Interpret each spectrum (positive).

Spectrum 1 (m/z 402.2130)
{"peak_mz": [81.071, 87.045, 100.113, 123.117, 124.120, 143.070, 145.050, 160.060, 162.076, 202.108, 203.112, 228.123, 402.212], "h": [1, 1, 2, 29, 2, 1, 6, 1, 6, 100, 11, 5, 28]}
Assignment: Ion C19H32NO8+, likely [M+H]+ of C19H31NO8; structure open. Estimated probability 0.98. It comes off at 2.0 min.
Assigned peaks: 123.117: C9H15+; 145.050: C6H9O4+; 162.076: C6H12NO4+; 202.108: C9H16NO4+; 228.123: C11H18NO4+; 402.212: C19H32NO8+ precursor
Possible structures for C19H31NO8 [M+H]+ (probability): CC1(C)CC(OC(=O)CCC(=O)O)CC(C)(C)N1CCOC(=O)CCC(=O)O (in silico), p=0.22; something else, p=0.78

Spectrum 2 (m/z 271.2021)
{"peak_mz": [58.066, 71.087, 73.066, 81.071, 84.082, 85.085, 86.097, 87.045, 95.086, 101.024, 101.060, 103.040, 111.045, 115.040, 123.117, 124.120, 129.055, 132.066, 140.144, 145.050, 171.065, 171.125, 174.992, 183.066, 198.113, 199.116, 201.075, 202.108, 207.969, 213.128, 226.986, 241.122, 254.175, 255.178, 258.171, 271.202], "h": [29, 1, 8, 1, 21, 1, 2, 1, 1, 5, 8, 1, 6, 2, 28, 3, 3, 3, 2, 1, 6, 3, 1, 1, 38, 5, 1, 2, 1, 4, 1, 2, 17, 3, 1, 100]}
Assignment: Ion C14H27N2O3+, likely [M+H]+ of C14H26N2O3; structure open. Estimated probability 0.94. It comes off at 2.0 min.
Assigned peaks: 58.066: C3H8N+; 73.066: C4H9O+; 84.082: C5H10N+; 86.097: C5H12N+; 101.024: C4H5O3+; 101.060: C5H9O2+; 111.045: C6H7O2+; 115.040: C5H7O3+; 123.117: C9H15+; 129.055: C6H9O3+; 132.066: C5H10NO3+; 140.144: C9H18N+; 198.113: C10H16NO3+; 254.175: C14H24NO3+; 271.202: C14H27N2O3+ precursor
Possible structures for C14H26N2O3 [M+H]+ (probability): COC(=O)CCC(=O)NC1CC(C)(C)NC(C)(C)C1, p=0.19; CC1(C)CC(NC(=O)CCCC(=O)O)CC(C)(C)N1, p=0.13; something else, p=0.68

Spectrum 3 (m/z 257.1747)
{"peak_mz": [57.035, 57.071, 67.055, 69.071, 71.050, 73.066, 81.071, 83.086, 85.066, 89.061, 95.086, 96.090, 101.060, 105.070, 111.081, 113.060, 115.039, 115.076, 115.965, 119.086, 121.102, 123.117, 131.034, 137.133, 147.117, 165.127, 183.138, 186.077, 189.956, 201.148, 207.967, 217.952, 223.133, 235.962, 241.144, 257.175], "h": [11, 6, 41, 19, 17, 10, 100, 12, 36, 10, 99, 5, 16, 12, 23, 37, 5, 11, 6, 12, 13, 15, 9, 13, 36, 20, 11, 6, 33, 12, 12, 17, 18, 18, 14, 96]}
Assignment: Ion formula C14H25O4+; adduct and structure open. Estimated probability 1.00. It comes off at 7.1 min.
Assigned peaks: 57.035: C3H5O+; 57.071: C4H9+; 67.055: C5H7+; 69.071: C5H9+; 71.050: C4H7O+; 73.066: C4H9O+; 81.071: C6H9+; 83.086: C6H11+; 85.066: C5H9O+; 95.086: C7H11+; 101.060: C5H9O2+; 105.070: C8H9+; 111.081: C7H11O+; 113.060: C6H9O2+; 115.039: C5H7O3+; 115.076: C6H11O2+; 119.086: C9H11+; 121.102: C9H13+; 123.117: C9H15+; 131.034: C5H7O4+; 137.133: C10H17+; 147.117: C11H15+; 165.127: C11H17O+; 183.138: C11H19O2+; 201.148: C11H21O3+; 223.133: C13H19O3+; 241.144: C13H21O4+; 257.175: C14H25O4+ precursor

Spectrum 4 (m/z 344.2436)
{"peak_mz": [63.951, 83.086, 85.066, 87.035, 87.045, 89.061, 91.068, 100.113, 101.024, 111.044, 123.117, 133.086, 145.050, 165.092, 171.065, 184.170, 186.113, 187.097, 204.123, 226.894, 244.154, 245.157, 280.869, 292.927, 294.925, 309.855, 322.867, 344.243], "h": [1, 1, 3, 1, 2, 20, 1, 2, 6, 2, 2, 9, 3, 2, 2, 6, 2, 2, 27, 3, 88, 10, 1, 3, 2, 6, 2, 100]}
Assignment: Ion C18H34NO5+, likely [M+H]+ of C18H33NO5; structure open. Class: Fatty Acyls. Estimated probability 0.93. It comes off at 3.6 min.
Assigned peaks: 101.024: C4H5O3+; 184.170: C11H22NO+; 204.123: C9H18NO4+; 244.154: C12H22NO4+; 344.243: C18H34NO5+ precursor
Possible structures for C18H33NO5 [M+H]+ (probability): CC(C)OC(=O)CCC(=O)OCCN1C(C)(C)CC(O)CC1(C)C (in silico), p=0.08; COC(C)C(=O)CCC(=O)OCCN1C(C)(C)CC(O)CC1(C)C, p=0.06; CCCOC(=O)CCC(=O)OCCN1C(C)(C)CC(O)CC1(C)C (in silico), p=0.04; something else, p=0.82

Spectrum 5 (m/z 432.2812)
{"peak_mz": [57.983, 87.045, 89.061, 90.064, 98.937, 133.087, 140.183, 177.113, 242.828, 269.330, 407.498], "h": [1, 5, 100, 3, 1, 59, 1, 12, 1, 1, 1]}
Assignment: [M+NH4]+ of C18H38O10: Nonaethylene glycol, OCCOCCOCCOCCOCCOCCOCCOCCOCCO, or an isomer much like it. Class: Organooxygen compounds. Estimated probability 0.93. It comes off at 2.3 min.
Assigned peaks: 87.045: C4H7O2+; 89.061: C4H9O2+; 133.087: C6H13O3+; 177.113: C8H17O4+
Possible structures for C18H38O10 [M+NH4]+ (probability): Nonaethylene glycol, OCCOCCOCCOCCOCCOCCOCCOCCOCCO, p=0.43; something else, p=0.57

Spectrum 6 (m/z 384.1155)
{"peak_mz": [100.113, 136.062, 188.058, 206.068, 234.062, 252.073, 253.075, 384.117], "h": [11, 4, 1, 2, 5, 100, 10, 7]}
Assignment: Putatively S-N6-succinyladenosine (C14H17N5O8, [M+H]+): OC1C(O)C(CO)OC1n1cnc2c(NC(CC(=O)O)C(=O)O)ncnc21. (Nucleosides, nucleotides, and analogues / Purine nucleosides). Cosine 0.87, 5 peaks. It comes off at 2.0 min.

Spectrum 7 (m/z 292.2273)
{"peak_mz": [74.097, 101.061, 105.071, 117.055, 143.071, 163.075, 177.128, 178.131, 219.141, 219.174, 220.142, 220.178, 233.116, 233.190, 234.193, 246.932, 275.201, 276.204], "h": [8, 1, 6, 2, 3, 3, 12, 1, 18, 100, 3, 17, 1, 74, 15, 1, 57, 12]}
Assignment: Ion formula C18H30NO2+; adduct and structure open. Estimated probability 0.95. It comes off at 7.4 min.
Assigned peaks: 74.097: C4H12N+; 105.071: C8H9+; 177.128: C12H17O+; 219.174: C15H23O+; 233.190: C16H25O+; 275.201: C18H27O2+

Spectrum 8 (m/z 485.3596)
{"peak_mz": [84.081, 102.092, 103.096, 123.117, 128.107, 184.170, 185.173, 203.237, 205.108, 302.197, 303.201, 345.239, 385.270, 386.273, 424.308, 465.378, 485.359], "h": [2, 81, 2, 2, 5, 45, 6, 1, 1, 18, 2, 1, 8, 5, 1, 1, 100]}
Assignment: Ion C26H49N2O6+, likely [M+H]+ of C26H48N2O6; structure open. Class: Piperidines. Estimated probability 0.98. It comes off at 2.0 min.
Assigned peaks: 102.092: C5H12NO+; 128.107: C7H14NO+; 184.170: C11H22NO+; 302.197: C15H28NO5+; 385.270: C20H37N2O5+; 485.359: C26H49N2O6+ precursor
Possible structures for C26H48N2O6 [M+H]+ (probability): CC1(C)CC(OC(=O)CCC(=O)OC2CC(C)(C)N(CCO)C(C)(C)C2)CC(C)(C)N1CCO, p=0.49; CCON1C(C)(C)CC(OC(=O)CCC(=O)OC2CC(C)(C)N(OCC)C(C)(C)C2)CC1(C)C, p=0.05; something else, p=0.46

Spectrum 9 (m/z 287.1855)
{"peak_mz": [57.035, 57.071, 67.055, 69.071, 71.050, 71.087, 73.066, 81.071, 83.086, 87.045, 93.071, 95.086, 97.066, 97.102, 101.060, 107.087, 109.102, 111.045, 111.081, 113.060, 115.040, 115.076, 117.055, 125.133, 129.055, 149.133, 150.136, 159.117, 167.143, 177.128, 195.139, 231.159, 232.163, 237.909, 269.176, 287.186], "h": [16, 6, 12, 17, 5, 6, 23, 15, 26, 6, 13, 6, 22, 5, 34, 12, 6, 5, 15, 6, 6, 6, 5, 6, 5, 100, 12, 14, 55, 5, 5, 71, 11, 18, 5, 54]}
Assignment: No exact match. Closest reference: Dodecanedioic acid, O=C(O)CCCCCCCCCCC(=O)O ([M+H]+ 231.1591), shifted by +56.0262 (+C3H4O). Likely C15H26O5, observed as [M+H]+. The formula is firmer than the structure. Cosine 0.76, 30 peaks. It comes off at 6.9 min.
Assigned peaks: 57.035: C3H5O+; 67.055: C5H7+; 69.071: C5H9+; 71.050: C4H7O+; 71.087: C5H11+; 81.071: C6H9+; 83.086: C6H11+; 93.071: C7H9+; 95.086: C7H11+; 97.066: C6H9O+; 97.102: C7H13+; 101.060: C5H9O2+; 107.087: C8H11+; 109.102: C8H13+; 111.081: C7H11O+; 113.060: C6H9O2+; 115.076: C6H11O2+; 125.133: C9H17+; 149.133: C11H17+; 159.117: C12H15+; 167.143: C11H19O+; 177.128: C12H17O+; 195.139: C12H19O2+; 231.159: C12H23O4+; 269.176: C15H25O4+; 287.186: C15H27O5+ precursor

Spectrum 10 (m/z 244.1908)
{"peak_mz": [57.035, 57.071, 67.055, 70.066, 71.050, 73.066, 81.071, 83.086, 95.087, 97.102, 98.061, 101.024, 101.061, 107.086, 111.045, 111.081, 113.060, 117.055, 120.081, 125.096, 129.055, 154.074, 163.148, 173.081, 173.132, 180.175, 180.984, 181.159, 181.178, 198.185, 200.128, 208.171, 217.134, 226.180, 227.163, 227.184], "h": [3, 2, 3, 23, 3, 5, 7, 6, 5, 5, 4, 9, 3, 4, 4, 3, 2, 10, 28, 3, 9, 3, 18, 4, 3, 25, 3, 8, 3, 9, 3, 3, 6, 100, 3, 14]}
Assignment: Ion C13H26NO3+, likely [M+H]+ of C13H25NO3; structure open. Estimated probability 0.93. It comes off at 7.2 min.
Assigned peaks: 70.066: C4H8N+; 73.066: C4H9O+; 81.071: C6H9+; 83.086: C6H11+; 95.087: C7H11+; 97.102: C7H13+; 98.061: C5H8NO+; 101.024: C4H5O3+; 107.086: C8H11+; 117.055: C5H9O3+; 120.081: C8H10N+; 129.055: C6H9O3+; 163.148: C12H19+; 180.175: C12H22N+; 181.159: C12H21O+; 198.185: C12H24NO+; 226.180: C13H24NO2+

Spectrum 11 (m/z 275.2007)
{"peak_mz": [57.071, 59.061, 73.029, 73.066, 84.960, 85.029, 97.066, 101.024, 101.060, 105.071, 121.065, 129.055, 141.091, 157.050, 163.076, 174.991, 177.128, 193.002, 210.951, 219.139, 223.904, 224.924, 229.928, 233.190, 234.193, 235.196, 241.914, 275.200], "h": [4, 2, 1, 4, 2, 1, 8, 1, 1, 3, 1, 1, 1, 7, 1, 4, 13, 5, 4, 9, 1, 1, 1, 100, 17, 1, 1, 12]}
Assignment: Ion formula C18H27O2+; adduct and structure open. Estimated probability 0.97. It comes off at 7.4 min.
Assigned peaks: 73.066: C4H9O+; 97.066: C6H9O+; 177.128: C12H17O+; 219.139: C14H19O2+; 233.190: C16H25O+; 275.200: C18H27O2+ precursor

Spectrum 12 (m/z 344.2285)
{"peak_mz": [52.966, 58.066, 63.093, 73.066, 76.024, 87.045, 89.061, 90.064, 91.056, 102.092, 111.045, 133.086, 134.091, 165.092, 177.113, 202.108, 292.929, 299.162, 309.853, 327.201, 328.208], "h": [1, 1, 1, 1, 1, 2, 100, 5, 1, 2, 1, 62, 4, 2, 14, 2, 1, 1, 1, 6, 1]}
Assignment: [M+NH4]+ of C14H30O8: heptaethylene glycol, OCCOCCOCCOCCOCCOCCOCCO, or an isomer much like it. Class: Organooxygen compounds. Estimated probability 0.97. It comes off at 2.0 min.
Assigned peaks: 89.061: C4H9O2+; 133.086: C6H13O3+; 177.113: C8H17O4+; 327.201: C14H31O8+
Possible structures for C14H30O8 [M+NH4]+ (probability): heptaethylene glycol, OCCOCCOCCOCCOCCOCCOCCO, p=0.48; something else, p=0.52

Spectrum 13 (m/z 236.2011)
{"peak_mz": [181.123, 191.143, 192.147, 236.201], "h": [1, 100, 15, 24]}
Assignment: Ion formula C15H26NO+; adduct and structure open. Estimated probability 0.93. It comes off at 6.2 min.
Assigned peaks: 191.143: C13H19O+; 236.201: C15H26NO+ precursor

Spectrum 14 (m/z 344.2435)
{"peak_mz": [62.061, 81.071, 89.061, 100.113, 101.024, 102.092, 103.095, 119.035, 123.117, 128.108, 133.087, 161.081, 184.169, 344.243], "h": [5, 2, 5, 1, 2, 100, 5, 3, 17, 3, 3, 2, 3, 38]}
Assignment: Ion C18H34NO5+, likely [M+H]+ of C18H33NO5; structure open. Class: Fatty Acyls. Estimated probability 0.97. It comes off at 4.0 min.
Assigned peaks: 62.061: C2H8NO+; 102.092: C5H12NO+; 123.117: C9H15+; 344.243: C18H34NO5+ precursor
Possible structures for C18H33NO5 [M+H]+ (probability): CCCOC(=O)CCC(=O)OC1CC(C)(C)N(CCO)C(C)(C)C1 (in silico), p=0.07; CC(C)OC(=O)CCC(=O)OC1CC(C)(C)N(CCO)C(C)(C)C1 (in silico), p=0.04; something else, p=0.89

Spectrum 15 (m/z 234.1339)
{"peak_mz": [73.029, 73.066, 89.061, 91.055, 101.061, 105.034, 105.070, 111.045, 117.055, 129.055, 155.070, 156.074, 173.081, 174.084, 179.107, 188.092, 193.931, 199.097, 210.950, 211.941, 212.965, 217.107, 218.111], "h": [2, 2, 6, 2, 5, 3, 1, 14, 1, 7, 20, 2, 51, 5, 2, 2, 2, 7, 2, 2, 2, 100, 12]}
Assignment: Ion formula C10H20NO5+; adduct and structure open. Estimated probability 1.00. It comes off at 4.8 min.
Assigned peaks: 89.061: C4H9O2+; 101.061: C5H9O2+; 111.045: C6H7O2+; 129.055: C6H9O3+; 155.070: C8H11O3+; 173.081: C8H13O4+; 199.097: C10H15O4+; 217.107: C10H17O5+

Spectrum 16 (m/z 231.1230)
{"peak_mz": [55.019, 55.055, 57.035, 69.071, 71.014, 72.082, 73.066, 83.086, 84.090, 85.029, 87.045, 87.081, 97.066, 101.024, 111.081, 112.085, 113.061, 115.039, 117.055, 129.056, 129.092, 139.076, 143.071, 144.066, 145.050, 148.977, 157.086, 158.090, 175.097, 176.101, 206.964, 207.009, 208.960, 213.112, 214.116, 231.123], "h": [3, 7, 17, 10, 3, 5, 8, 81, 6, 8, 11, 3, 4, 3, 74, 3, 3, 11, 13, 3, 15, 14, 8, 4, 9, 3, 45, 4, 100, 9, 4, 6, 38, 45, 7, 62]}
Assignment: Ion C11H19O5+, likely [M+H]+ of C11H18O5; structure open. Estimated probability 0.84. It comes off at 3.3 min.
Assigned peaks: 55.055: C4H7+; 57.035: C3H5O+; 73.066: C4H9O+; 83.086: C6H11+; 85.029: C4H5O2+; 87.045: C4H7O2+; 111.081: C7H11O+; 115.039: C5H7O3+; 117.055: C5H9O3+; 129.092: C7H13O2+; 139.076: C8H11O2+; 143.071: C7H11O3+; 145.050: C6H9O4+; 157.086: C8H13O3+; 175.097: C8H15O4+; 213.112: C11H17O4+; 231.123: C11H19O5+ precursor
Possible structures for C11H18O5 [M+H]+ (probability): 8-(oxiran-2-ylmethoxy)-8-oxooctanoic acid, O=C(O)CCCCCCC(=O)OCC1CO1, p=0.28; something else, p=0.72

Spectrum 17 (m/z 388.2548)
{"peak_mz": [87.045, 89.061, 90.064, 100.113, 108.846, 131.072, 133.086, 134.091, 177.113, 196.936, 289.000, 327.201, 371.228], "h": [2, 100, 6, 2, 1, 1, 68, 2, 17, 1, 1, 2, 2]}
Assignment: [M+NH4]+ of C16H34O9: Octaethylene glycol, OCCOCCOCCOCCOCCOCCOCCOCCO, or an isomer much like it. Class: Organooxygen compounds. Estimated probability 0.93. It comes off at 2.1 min.
Assigned peaks: 89.061: C4H9O2+; 133.086: C6H13O3+; 177.113: C8H17O4+
Possible structures for C16H34O9 [M+NH4]+ (probability): Octaethylene glycol, OCCOCCOCCOCCOCCOCCOCCOCCO, p=0.46; something else, p=0.54

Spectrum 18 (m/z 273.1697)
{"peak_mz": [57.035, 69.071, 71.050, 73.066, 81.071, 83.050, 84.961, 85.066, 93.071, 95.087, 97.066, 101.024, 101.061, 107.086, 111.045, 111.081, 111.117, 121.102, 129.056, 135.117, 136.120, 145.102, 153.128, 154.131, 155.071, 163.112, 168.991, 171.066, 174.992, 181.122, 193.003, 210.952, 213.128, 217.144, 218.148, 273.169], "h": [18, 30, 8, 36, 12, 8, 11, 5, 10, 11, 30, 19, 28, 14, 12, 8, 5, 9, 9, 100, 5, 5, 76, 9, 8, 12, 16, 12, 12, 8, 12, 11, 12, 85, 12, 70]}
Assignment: Ion C14H25O5+, likely [M+H]+ of C14H24O5; structure open. Estimated probability 0.84. It comes off at 6.0 min.
Assigned peaks: 57.035: C3H5O+; 69.071: C5H9+; 71.050: C4H7O+; 73.066: C4H9O+; 81.071: C6H9+; 83.050: C5H7O+; 85.066: C5H9O+; 93.071: C7H9+; 95.087: C7H11+; 97.066: C6H9O+; 101.024: C4H5O3+; 101.061: C5H9O2+; 107.086: C8H11+; 111.045: C6H7O2+; 111.081: C7H11O+; 111.117: C8H15+; 121.102: C9H13+; 129.056: C6H9O3+; 135.117: C10H15+; 145.102: C11H13+; 153.128: C10H17O+; 155.071: C8H11O3+; 163.112: C11H15O+; 171.066: C8H11O4+; 181.122: C11H17O2+; 217.144: C11H21O4+; 273.169: C14H25O5+ precursor

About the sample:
Acquired on: Q Exactive
Run type: blank
Study: Fusarium
Keywords: Co-Culture 10% ICI 100% ICI
